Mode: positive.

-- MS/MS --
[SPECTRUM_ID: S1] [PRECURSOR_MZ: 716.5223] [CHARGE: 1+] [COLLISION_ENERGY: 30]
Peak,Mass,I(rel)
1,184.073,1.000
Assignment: Likely formula C39H74NO8P ([M+H]+, ion C39H75NO8P+). Elutes at 480 s.
Peaks:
  184.073 = C5H15NO4P+

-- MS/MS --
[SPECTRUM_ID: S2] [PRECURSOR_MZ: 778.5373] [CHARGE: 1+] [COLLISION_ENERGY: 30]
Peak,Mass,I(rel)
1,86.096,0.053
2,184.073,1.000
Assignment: PC 36:6, C44H76NO8P, [M+H]+; phosphatidylcholine by its class-specific fragments. Sum composition; the individual chains are not resolved. Elutes at 484 s.
Peaks:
  86.096 = C5H12N+
  184.073 = C5H15NO4P+

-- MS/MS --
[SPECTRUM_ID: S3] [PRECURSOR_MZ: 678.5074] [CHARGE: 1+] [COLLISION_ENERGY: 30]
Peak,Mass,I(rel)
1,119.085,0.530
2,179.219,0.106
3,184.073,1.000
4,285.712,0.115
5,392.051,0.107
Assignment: phosphatidylcholine; PC 28:0; C36H72NO8P; [M+H]+. Sum composition; the individual chains are not resolved. Elutes at 478 s.
Peaks:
  119.085 = C9H11+
  184.073 = C5H15NO4P+

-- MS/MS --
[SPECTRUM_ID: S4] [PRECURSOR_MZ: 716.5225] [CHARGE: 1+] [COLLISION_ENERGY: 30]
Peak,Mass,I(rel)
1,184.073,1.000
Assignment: Likely formula C39H74NO8P ([M+H]+, ion C39H75NO8P+). Elutes at 474 s.
Peaks:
  184.073 = C5H15NO4P+

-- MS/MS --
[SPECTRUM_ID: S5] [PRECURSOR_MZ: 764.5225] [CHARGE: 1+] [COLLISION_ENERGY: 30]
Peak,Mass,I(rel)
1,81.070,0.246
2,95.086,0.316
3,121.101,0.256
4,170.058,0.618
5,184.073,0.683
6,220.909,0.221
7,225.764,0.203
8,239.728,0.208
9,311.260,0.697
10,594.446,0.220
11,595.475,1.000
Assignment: Ion formula C43H75NO8P+; adduct and structure open. Likely class: Glycerophospholipids. Elutes at 474 s.
Peaks:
  81.070 = C6H9+
  95.086 = C7H11+
  121.101 = C9H13+
  170.058 = C4H13NO4P+
  184.073 = C5H15NO4P+
  311.260 = C22H33N+•
  595.475 = C42H61NO+•

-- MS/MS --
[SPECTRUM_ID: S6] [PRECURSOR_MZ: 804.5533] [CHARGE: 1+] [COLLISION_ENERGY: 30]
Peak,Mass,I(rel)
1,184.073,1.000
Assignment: [M+H]+ of PC 38:7, C46H78NO8P. Elutes at 474 s.
Peaks:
  184.073 = C5H15NO4P+

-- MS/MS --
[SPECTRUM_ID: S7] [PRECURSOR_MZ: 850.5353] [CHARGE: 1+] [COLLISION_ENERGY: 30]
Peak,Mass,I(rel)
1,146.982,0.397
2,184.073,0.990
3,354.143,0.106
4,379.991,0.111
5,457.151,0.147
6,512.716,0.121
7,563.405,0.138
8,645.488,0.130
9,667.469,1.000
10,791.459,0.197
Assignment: Ion formula C48H78NNaO8P+; adduct and structure open. Elutes at 473 s.
Peaks:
  146.982 = C2H5NaO4P+
  354.143 = C15H26NNaO5P+
  645.488 = C43H65O4+
  791.459 = C45H69NaO8P+ (loss of C3H9N)

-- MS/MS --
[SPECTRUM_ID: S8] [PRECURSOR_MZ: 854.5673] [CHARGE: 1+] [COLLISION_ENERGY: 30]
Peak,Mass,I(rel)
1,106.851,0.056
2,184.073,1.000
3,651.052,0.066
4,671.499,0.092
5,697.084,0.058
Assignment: [M+H]+ of PC 42:10, C50H80NO8P (rule-based lipid annotation). Elutes at 476 s.
Peaks:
  184.073 = C5H15NO4P+
  671.499 = C38H72O7P+

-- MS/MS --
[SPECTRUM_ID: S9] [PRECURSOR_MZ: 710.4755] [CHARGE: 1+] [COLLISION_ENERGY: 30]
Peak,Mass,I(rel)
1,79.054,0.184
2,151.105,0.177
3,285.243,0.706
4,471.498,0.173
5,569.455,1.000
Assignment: Lipid: PE 34:5 (C39H68NO8P, [M+H]+). Elutes at 481 s.
Peaks:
  79.054 = C6H7+
  285.243 = C17H33O3+
  569.455 = C37H61O4+

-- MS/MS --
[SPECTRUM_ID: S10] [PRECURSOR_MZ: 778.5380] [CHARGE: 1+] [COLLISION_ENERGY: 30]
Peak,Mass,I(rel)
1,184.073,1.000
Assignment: Likely formula C44H76NO8P ([M+H]+, ion C44H77NO8P+). Elutes at 477 s.
Peaks:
  184.073 = C5H15NO4P+

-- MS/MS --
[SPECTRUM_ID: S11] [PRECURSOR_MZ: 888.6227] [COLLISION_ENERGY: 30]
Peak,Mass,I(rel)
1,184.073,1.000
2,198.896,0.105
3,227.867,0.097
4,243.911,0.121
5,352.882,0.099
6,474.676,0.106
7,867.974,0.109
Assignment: Unknown. Elutes at 479 s.

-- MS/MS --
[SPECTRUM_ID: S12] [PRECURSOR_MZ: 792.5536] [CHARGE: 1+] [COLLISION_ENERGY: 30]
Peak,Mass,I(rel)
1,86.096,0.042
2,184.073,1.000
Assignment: Tentative composition C45H79NO8P+. Elutes at 482 s.
Peaks:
  86.096 = C5H12N+
  184.073 = C5H15NO4P+

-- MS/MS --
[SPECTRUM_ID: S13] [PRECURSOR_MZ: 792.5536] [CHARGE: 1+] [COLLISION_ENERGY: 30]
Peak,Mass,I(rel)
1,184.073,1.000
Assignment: Tentative composition C45H79NO8P+. Elutes at 476 s.
Peaks:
  184.073 = C5H15NO4P+

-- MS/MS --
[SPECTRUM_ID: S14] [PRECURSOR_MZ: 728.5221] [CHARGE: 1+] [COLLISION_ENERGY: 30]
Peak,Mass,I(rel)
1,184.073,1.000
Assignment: phosphatidylcholine; PC 32:3; C40H74NO8P; [M+H]+. Elutes at 482 s.
Peaks:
  184.073 = C5H15NO4P+

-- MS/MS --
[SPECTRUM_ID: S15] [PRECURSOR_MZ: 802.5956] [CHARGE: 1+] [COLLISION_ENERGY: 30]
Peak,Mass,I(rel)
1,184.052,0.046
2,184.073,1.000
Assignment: [M+H]+ of PC 36:2;O, C44H84NO9P. Elutes at 480 s.
Peaks:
  184.073 = C5H15NO4P+

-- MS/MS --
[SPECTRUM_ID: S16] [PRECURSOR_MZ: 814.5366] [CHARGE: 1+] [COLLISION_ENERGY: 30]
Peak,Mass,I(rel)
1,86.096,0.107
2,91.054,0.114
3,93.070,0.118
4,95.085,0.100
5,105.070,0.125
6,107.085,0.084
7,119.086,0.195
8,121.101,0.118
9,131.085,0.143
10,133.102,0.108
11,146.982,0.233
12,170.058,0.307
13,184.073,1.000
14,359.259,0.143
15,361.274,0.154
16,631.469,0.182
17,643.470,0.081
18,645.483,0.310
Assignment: Likely formula C47H76NO8P ([M+H]+, ion C47H77NO8P+). Elutes at 477 s.
Peaks:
  86.096 = C5H12N+
  91.054 = C7H7+
  93.070 = C7H9+
  95.085 = C7H11+
  105.070 = C8H9+
  107.085 = C8H11+
  119.086 = C9H11+
  121.101 = C9H13+
  131.085 = C10H11+
  133.102 = C10H13+
  170.058 = C4H13NO4P+
  184.073 = C5H15NO4P+
  359.259 = C26H33N+•
  631.469 = C35H68O7P+
  645.483 = C36H70O7P+
Chance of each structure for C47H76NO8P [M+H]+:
  CCC=CCC=CCC=CCC=CCC=CCCCC(=O)OC(COC(=O)CCCCCCC=CCC=CCC=CCC=CCC)COP(=O)(O)OCCN(C)C: 0.30
  none of these: 0.70

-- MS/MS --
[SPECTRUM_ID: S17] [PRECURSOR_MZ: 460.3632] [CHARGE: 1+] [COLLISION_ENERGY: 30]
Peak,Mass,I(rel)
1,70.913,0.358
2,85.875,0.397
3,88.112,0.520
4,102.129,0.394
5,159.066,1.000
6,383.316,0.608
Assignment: Ion formula C25H50NO6+; adduct and structure open. Elutes at 473 s.
Peaks:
  159.066 = C7H11O4+

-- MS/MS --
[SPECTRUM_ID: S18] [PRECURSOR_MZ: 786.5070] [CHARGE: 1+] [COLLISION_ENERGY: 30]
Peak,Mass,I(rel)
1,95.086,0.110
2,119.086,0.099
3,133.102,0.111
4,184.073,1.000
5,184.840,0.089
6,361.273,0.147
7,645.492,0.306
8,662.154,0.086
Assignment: Ion formula C45H73NO8P+; adduct and structure open. Elutes at 474 s.
Peaks:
  95.086 = C7H11+
  119.086 = C9H11+
  133.102 = C10H13+
  184.073 = C5H15NO4P+
  361.273 = C23H37O3+

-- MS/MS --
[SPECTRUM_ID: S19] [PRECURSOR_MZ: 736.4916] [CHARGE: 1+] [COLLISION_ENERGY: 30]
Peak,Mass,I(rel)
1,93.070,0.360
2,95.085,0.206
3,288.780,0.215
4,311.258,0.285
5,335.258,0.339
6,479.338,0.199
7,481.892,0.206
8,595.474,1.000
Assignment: Level 3: PE 36:6 | C41H70NO8P | [M+H]+. Sum composition; the individual chains are not resolved. Elutes at 481 s.
Peaks:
  93.070 = C7H9+
  95.085 = C7H11+
  311.258 = C19H35O3+
  335.258 = C21H35O3+
  479.338 = C31H45NO3+•

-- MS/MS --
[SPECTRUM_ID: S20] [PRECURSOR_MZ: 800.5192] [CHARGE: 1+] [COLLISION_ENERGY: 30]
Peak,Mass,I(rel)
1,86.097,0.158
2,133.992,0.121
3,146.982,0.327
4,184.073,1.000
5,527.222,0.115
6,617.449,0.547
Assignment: Ion formula C44H76NNaO8P+; adduct and structure open. Elutes at 478 s.
Peaks:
  86.097 = C5H12N+
  146.982 = C2H5NaO4P+
  617.449 = C32H67NaO7P+

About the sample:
MS platform: Thermo Orbitrap ID-X Tribrid
This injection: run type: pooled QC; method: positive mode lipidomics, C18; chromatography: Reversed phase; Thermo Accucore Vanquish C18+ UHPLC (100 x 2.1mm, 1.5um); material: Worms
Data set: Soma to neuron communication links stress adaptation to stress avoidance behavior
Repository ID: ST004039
